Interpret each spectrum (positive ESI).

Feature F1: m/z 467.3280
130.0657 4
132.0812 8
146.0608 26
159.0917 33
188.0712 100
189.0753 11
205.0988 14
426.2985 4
Assigned ions: 188.0712 C11H10NO2+, 159.0917 C10H11N2+, 146.0608 C9H8NO+, 132.0812 C9H10N+. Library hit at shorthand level: FA 18:2 amide of tryptophan | C29H42N2O3 | [M+H]+. (N-acyl amide). RT = 498 s

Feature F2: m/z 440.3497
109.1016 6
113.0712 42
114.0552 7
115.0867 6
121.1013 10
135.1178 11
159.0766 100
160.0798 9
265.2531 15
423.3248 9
Fragment formulas: 265.2531 C18H33O+, 159.0766 C6H11N2O3+, 135.1178 C10H15+, 121.1013 C9H13+, 114.0552 C5H8NO2+, 113.0712 C5H9N2O+. [M+H]+ of FA 18:1 amide of citrulline, C24H45N3O4; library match, given at the level the spectrum supports. Double-bond position and branching are not determined. Compound class: N-acyl amide. RT = 449 s

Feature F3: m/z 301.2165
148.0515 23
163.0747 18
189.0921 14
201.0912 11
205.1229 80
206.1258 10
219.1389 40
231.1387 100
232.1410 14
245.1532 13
Composition C20H29O2+; not identified further. RT = 447 s.
Structure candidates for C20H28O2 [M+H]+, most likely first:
C=C(C)c1cc2c(c(OC)c1O)C1(C)CCCC(C)(C)C1C2, p=9%
COc1c(C(C)C)cc2c(c1O)C1=C(CC2)C(C)(C)CCC1 (in silico), p=3%
other, p=88%

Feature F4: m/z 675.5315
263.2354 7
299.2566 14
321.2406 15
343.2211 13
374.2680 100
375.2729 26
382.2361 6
No annotation. RT = 469 s

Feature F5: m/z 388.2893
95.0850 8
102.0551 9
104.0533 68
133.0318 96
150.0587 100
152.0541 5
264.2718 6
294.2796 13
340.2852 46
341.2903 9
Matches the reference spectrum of Met-C16:0. Formula C21H41NO3S, ion [M+H]+, structure CCCCCCCCCCCCCCCC(=O)NC(CCSC)C(=O)O. Branching and double-bond position are not determined by this spectrum. RT = 511 s

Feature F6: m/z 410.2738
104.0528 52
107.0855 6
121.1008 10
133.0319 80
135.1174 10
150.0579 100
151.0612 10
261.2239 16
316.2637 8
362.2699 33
Fragments: 150.0579 C5H12NO2S+, 133.0319 C5H9O2S+, 104.0528 C4H10NS+. C23H40NO3S+; most likely C23H39NO3S as [M+H]+. No structure assigned. Class: Carboxylic acids and derivatives. RT = 475 s

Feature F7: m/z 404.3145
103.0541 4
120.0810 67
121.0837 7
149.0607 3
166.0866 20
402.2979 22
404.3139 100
Characteristic ions: 120.0810 phenylalanine immonium. Level 2: Phe-C16:0 | C25H41NO3 | [M+H]+ | C(CCCCCC)CCCCCCCCC(=O)NC(Cc1ccccc1)C(=O)O The spectrum does not place double bonds or branches. RT = 499 s

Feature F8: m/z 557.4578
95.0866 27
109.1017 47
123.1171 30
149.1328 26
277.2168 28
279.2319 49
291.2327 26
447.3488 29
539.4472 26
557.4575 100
Composition C36H61O4+; not identified further. RT = 491 s

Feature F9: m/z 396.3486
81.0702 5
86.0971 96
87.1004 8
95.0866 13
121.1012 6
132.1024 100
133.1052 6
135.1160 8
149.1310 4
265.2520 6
Marker ions: 86.0971 leucine/isoleucine immonium. Lipid FA 18:1 amide of leucine (C24H45NO3, [M+H]+), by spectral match. Compound class: N-acyl amide. RT = 537 s

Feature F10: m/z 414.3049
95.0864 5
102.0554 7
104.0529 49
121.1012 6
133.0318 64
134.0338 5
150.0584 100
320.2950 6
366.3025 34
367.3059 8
Assigned ions: 150.0584 C5H12NO2S+, 133.0318 C5H9O2S+. Lipid FA 18:1 amide of methionine (C23H43NO3S, [M+H]+), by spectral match. (N-acyl amide). RT = 519 s

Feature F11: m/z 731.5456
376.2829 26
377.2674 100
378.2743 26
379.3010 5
Composition C42H76NaO8+; not identified further. RT = 487 s

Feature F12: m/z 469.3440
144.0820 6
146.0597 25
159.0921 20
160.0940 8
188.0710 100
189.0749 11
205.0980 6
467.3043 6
C29H45N2O3+; most likely C29H44N2O3 as [M+H]+. No structure assigned. Class: Carboxylic acids and derivatives. RT = 522 s

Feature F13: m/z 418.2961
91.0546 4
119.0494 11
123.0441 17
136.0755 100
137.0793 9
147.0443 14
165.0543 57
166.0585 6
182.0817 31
C25H40NO4+; most likely C25H39NO4 as [M+H]+. No structure assigned. Class: Carboxylic acids and derivatives. RT = 454 s

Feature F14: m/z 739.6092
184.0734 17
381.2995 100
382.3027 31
Composition C42H84NaO8+; not identified further. RT = 546 s

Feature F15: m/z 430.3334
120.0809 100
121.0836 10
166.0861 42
C27H44NO3+; most likely C27H43NO3 as [M+H]+. No structure assigned. Class: Carboxylic acids and derivatives. RT = 535 s

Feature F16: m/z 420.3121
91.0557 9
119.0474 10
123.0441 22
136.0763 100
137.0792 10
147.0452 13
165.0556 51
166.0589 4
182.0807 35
Fragments: 182.0807 C9H12NO3+, 165.0556 C9H9O3+, 136.0763 C8H10NO+, 123.0441 C7H7O2+. Neutral formula C25H41NO4 ([M+H]+); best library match Tyr-C16:0, SMILES C(=O)(CCCCCCCCCCCCCCC)NC(Cc1ccc(O)cc1)C(=O)O. Chain, branch and double-bond positions are not determined. Compound class: Organic acids and derivatives > Carboxylic acids and derivatives. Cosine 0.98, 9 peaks. RT = 482 s

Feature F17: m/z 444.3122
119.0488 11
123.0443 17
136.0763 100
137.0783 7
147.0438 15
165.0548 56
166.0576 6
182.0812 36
Characteristic ions: 136.0763 tyrosine immonium. C27H41NO4, seen as [M+H]+: FA 18:2 amide of tyrosine. Class: N-acyl amide. RT = 467 s

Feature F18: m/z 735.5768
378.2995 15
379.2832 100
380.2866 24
Composition C42H80NaO8+; not identified further. Class: Glycerolipids. RT = 516 s

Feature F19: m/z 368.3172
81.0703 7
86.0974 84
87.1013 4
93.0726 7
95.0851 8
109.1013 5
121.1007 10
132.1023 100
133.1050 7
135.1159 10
Fragment formulas: 132.1023 C6H14NO2+, 121.1007 C9H13+, 109.1013 C8H13+, 95.0851 C7H11+, 86.0974 C5H12N+, 81.0703 C6H9+. Lipid FA 16:1 amide of leucine (C22H41NO3, [M+H]+); chains and positions are not fixed. RT = 501 s

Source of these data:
Source given for the study: food metagenome
MS platform: maXis
Study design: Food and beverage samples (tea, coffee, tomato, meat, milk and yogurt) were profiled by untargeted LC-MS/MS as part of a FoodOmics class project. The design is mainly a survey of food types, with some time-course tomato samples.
Run details: material: turkey; method: C18 reversed-phase UHPLC, maXis Impact, positive mode; extract: ethanol
Project: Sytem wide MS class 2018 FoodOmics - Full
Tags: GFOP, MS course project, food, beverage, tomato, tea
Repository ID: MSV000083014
